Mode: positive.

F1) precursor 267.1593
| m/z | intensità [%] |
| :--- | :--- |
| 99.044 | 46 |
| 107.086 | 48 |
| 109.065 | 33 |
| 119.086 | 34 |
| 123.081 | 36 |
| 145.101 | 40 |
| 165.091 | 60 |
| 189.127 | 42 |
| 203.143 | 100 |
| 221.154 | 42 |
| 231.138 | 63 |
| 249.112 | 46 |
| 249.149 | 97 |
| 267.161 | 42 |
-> Ion formula C15H23O4+; adduct and structure open. Eluted at 6.1 min.

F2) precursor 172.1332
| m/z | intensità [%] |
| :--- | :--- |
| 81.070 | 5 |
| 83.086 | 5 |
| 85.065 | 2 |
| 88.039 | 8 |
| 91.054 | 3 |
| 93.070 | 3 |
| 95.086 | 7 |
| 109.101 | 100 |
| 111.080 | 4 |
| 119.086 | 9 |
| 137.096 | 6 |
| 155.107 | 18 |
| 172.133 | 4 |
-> Ion C9H18NO2+, likely [M+NH4]+ of C9H14O2; structure open. Eluted at 5.8 min.

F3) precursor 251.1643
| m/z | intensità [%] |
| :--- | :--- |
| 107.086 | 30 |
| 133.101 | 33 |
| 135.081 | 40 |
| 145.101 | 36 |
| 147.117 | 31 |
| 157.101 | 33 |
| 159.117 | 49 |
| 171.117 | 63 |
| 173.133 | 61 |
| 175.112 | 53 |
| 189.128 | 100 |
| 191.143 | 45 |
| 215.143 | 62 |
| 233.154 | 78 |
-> Ion C15H23O3+, likely [M+H]+ of C15H22O3; structure open. Eluted at 5.9 min.

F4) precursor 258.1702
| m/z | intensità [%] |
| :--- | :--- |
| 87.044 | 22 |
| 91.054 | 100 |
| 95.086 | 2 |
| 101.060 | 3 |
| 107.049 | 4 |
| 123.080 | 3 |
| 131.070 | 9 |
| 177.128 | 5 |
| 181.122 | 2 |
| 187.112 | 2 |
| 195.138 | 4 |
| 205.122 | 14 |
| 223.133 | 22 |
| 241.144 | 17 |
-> Ion formula C13H24NO4+; adduct and structure open. Eluted at 6.0 min.

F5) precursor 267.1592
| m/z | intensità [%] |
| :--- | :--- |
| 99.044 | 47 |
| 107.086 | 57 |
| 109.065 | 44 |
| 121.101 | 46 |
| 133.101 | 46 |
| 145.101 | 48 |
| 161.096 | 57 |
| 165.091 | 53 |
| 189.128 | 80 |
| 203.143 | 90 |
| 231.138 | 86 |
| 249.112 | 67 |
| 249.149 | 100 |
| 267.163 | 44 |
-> Ion formula C15H23O4+; adduct and structure open. Eluted at 6.0 min.

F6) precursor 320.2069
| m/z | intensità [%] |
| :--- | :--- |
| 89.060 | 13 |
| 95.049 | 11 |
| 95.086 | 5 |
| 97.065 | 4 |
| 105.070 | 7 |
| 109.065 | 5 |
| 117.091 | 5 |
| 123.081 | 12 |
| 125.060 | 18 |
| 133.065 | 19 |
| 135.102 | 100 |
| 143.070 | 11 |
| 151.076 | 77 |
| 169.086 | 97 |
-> Ion formula C15H30NO6+; adduct and structure open. Eluted at 6.1 min.

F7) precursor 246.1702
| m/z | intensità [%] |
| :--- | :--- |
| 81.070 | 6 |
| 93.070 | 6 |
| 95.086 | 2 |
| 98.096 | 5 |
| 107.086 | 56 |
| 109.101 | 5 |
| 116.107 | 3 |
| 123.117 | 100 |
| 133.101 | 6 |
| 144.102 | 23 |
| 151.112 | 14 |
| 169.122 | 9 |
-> Ion formula C12H24NO4+; adduct and structure open. Eluted at 6.1 min.

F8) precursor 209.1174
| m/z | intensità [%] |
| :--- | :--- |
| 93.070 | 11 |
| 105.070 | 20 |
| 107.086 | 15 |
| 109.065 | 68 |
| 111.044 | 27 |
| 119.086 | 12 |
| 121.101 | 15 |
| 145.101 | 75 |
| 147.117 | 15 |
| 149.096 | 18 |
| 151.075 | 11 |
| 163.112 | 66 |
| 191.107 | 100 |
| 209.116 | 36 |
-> Ion formula C12H17O3+; adduct and structure open. Eluted at 6.1 min.

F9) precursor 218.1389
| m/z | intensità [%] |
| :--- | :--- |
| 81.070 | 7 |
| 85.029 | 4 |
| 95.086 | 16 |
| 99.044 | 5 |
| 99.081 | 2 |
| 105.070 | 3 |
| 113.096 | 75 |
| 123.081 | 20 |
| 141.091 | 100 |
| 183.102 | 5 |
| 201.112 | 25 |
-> Ion formula C10H20NO4+; adduct and structure open. Eluted at 6.1 min.

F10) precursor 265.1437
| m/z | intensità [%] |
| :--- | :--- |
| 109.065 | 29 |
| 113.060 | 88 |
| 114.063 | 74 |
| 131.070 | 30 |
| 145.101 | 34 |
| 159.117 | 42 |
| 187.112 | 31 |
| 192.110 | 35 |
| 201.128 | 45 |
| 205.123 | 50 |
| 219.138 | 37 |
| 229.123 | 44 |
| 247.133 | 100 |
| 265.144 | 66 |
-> Ion formula C15H21O4+; adduct and structure open. Eluted at 6.1 min.

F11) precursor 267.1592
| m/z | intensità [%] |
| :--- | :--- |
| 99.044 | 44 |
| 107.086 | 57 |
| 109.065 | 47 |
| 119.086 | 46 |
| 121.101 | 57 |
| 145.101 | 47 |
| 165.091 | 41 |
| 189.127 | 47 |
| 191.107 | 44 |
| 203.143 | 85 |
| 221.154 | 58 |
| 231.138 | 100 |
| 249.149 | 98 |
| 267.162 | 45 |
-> Ion formula C15H23O4+; adduct and structure open. Eluted at 5.8 min.

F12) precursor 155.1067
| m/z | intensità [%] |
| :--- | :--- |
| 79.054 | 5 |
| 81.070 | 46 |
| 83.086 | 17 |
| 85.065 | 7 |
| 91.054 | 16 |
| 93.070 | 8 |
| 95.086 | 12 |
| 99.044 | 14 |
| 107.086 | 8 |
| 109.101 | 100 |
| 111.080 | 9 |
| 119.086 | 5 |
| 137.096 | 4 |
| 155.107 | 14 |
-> Ion formula C9H15O2+; adduct and structure open. Eluted at 5.9 min.

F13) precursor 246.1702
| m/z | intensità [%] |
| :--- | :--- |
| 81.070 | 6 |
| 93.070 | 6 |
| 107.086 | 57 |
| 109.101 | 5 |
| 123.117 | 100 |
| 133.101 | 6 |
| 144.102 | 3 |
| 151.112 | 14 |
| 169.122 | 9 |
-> Ion formula C12H24NO4+; adduct and structure open. Eluted at 6.0 min.

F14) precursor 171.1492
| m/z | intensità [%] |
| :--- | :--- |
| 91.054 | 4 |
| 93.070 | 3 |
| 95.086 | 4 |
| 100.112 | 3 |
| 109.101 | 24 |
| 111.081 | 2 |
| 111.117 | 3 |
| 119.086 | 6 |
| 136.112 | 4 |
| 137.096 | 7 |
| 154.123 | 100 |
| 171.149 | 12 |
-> Ion C9H19N2O+, likely [M+H]+ of C9H18N2O; structure open. Eluted at 5.9 min.
Candidates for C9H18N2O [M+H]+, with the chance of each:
  2-[1-(aminomethyl)cyclohexyl]acetamide, NCC1(CC(N)=O)CCCCC1, p=0.18
  7-(3-aminopropyl)azepan-2-one, NCCCC1CCCCC(=O)N1, p=0.03
  not listed, p=0.79

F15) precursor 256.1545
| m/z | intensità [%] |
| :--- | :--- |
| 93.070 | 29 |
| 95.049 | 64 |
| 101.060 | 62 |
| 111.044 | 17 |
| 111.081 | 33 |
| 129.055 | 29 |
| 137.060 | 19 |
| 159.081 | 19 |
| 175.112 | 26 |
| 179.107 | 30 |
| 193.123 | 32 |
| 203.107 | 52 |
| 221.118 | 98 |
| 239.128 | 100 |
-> Ion formula C13H22NO4+; adduct and structure open. Eluted at 5.9 min.

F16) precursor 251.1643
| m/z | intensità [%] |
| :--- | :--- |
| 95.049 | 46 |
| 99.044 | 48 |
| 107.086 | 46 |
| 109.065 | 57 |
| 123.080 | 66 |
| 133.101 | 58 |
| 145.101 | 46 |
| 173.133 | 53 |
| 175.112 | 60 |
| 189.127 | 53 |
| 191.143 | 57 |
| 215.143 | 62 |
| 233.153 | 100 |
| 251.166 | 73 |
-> Formula C15H22O3, ion [M+H]+. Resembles 6,7-bis(hydroxymethyl)-4,9a-dimethyl-2,7,8,9-tetrahydro-1H-benzo[7]annulen-3-one (CC1=C2C=C(CO)C(CO)CCC2(C)CCC1=O) but not peak for peak; possibly an isomer. Eluted at 6.1 min.

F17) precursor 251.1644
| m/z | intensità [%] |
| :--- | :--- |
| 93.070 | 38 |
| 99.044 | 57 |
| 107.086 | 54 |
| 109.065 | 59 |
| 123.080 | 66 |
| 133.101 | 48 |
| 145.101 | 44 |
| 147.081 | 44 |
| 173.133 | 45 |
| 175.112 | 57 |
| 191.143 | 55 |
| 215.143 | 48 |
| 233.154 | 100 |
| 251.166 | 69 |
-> Level 3: related to the [M+H-H2O]+ ion of 5-hydroxyculmorin, CC1(C)C(O)CCC2(C)C3C(O)CC2(C)C(O)C31, with +O -H2 (+13.9793 Da). 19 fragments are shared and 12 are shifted. That gives C15H23O3+. Treat the relationship as a lead only. Eluted at 6.2 min.

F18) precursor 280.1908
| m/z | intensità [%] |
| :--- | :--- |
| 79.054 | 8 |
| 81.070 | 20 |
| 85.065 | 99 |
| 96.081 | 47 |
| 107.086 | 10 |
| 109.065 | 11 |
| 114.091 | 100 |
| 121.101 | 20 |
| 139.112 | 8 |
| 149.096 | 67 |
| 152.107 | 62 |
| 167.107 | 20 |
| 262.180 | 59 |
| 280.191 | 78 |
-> Ion formula C16H26NO3+; adduct and structure open. Eluted at 5.9 min.

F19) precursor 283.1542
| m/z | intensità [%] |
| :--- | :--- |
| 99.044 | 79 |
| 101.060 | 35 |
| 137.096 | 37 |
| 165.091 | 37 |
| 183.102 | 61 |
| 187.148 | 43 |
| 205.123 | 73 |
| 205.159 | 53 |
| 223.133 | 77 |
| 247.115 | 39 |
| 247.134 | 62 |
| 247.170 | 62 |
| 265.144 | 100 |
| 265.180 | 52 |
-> Ion formula C15H23O5+; adduct and structure open. Eluted at 6.1 min.

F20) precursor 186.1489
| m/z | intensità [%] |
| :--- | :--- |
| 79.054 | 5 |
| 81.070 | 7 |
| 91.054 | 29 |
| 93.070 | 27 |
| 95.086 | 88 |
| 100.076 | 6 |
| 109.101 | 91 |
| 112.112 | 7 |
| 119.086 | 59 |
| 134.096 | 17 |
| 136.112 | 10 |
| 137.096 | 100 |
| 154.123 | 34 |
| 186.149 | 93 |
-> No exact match. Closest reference: gabapentin, NCC1(CC(=O)O)CCCCC1 ([M+H]+ 172.1332), shifted by +14.0157 (+CH2). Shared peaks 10, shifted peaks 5. Ion C10H20NO2+, neutral C10H19NO2. The link is tentative. Eluted at 5.8 min.

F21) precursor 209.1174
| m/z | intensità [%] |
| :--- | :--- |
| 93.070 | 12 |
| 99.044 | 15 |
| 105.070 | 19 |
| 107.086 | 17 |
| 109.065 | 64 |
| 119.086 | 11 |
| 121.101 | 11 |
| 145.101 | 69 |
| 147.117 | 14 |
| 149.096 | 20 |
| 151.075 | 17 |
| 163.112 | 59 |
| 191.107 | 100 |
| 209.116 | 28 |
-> Ion formula C12H17O3+; adduct and structure open. Eluted at 6.2 min.

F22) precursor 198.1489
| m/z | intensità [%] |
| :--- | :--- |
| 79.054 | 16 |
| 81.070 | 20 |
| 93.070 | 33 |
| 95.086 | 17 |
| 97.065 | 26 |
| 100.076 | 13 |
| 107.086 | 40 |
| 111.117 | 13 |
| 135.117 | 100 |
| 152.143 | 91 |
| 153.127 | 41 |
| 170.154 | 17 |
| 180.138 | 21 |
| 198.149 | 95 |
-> Ion formula C11H20NO2+; adduct and structure open. Eluted at 5.8 min.

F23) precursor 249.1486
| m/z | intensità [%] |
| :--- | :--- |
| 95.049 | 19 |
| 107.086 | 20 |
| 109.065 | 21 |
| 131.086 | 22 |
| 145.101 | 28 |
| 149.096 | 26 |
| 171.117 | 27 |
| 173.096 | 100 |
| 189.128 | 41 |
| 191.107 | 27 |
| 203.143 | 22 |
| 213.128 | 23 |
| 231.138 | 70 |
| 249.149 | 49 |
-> Ion formula C15H21O3+; adduct and structure open. Likely class: Prenol lipids. Eluted at 6.0 min.

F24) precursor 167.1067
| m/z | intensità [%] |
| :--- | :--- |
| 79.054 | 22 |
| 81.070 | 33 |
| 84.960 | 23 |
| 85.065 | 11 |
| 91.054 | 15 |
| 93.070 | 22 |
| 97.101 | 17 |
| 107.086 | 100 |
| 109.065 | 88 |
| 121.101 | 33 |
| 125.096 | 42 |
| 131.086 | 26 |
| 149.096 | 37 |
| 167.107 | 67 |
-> Ion formula C10H15O2+; adduct and structure open. Eluted at 6.0 min.

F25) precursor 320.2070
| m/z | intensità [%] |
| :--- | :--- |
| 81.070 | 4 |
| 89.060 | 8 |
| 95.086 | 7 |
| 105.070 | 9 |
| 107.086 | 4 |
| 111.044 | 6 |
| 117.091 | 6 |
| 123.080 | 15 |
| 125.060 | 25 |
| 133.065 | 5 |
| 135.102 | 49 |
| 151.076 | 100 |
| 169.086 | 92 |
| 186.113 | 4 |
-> Ion C15H30NO6+, likely [M+NH4]+ of C15H26O6; structure open. Eluted at 6.0 min.

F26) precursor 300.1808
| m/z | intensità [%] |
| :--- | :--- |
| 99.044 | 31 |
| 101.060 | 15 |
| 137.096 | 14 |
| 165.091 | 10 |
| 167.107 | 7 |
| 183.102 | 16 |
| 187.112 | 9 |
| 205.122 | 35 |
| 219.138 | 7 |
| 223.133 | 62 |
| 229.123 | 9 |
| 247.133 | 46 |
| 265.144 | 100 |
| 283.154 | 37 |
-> Ion C15H26NO5+, likely [M+NH4]+ of C15H22O5; structure open. Eluted at 6.1 min.
Candidates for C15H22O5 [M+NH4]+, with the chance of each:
  2,5,8,11,14-Pentadecanepentone, CC(=O)CCC(=O)CCC(=O)CCC(=O)CCC(C)=O, p=0.13
  not listed, p=0.87

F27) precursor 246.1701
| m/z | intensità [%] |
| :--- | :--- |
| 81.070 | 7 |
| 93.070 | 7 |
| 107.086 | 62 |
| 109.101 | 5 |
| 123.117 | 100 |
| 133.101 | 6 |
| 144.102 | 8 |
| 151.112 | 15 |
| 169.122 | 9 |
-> Ion formula C12H24NO4+; adduct and structure open. Likely class: Prenol lipids. Eluted at 5.9 min.

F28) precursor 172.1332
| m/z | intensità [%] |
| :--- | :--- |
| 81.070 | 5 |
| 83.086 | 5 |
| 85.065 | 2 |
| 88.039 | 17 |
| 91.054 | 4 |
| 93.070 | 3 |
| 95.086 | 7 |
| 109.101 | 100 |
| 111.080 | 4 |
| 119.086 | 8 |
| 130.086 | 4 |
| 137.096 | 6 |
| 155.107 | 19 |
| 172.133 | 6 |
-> Ion C9H18NO2+, likely [M+NH4]+ of C9H14O2; structure open. Eluted at 5.9 min.

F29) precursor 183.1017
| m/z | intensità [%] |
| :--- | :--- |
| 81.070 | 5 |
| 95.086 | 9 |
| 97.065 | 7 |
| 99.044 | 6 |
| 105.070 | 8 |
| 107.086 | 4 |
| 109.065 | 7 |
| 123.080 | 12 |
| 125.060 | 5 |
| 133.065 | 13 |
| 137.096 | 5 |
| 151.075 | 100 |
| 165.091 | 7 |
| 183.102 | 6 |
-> Ion formula C10H15O3+; adduct and structure open. Eluted at 6.0 min.

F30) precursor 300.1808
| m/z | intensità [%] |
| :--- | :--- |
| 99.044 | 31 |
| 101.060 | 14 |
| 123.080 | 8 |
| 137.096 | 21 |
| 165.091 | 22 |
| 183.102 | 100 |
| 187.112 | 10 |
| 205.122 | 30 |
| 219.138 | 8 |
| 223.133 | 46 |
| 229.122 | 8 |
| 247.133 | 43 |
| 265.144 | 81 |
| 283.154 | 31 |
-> Ion C15H26NO5+, likely [M+NH4]+ of C15H22O5; structure open. Eluted at 6.2 min.

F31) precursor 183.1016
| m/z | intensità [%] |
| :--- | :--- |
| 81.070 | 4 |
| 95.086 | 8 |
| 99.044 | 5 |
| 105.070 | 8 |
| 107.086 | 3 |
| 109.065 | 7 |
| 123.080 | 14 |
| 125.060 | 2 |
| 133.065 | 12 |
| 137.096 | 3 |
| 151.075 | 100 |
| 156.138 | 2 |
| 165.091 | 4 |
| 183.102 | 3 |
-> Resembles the [M+H]+ spectrum of Ginkgotoxin (COCc1c(CO)cnc(C)c1O, m/z 184.0968); the precursor differs by +CH -N. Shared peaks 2, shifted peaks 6. So [M+H]+ of C10H14O3. Treat the relationship as a lead only. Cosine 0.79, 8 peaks. Eluted at 5.9 min.

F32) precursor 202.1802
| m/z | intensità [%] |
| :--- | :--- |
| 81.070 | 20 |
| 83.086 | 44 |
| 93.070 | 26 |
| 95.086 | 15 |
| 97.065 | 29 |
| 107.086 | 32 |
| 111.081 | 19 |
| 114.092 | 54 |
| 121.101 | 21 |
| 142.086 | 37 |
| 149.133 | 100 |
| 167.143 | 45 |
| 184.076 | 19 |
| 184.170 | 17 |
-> Ion formula C11H24NO2+; adduct and structure open. Eluted at 6.0 min.

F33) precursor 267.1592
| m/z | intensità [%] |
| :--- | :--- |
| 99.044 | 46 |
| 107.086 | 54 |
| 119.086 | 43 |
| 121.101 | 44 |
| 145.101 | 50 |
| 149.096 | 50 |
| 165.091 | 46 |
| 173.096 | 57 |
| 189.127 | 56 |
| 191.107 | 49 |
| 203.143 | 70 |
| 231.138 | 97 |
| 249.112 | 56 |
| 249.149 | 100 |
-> Ion formula C15H23O4+; adduct and structure open. Eluted at 5.9 min.

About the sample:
Source given for the study: environmental samples
MS platform: Q Exactive
Preparation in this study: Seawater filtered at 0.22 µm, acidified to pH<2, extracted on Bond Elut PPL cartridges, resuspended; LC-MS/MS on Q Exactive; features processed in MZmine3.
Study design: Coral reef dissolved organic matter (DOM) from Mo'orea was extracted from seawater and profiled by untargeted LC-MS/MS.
Material: seawater DOM (PPL extract)
Method: Q Exactive LC-MS/MS, PPL extract
Setting: coral reef, Mo'orea
Study: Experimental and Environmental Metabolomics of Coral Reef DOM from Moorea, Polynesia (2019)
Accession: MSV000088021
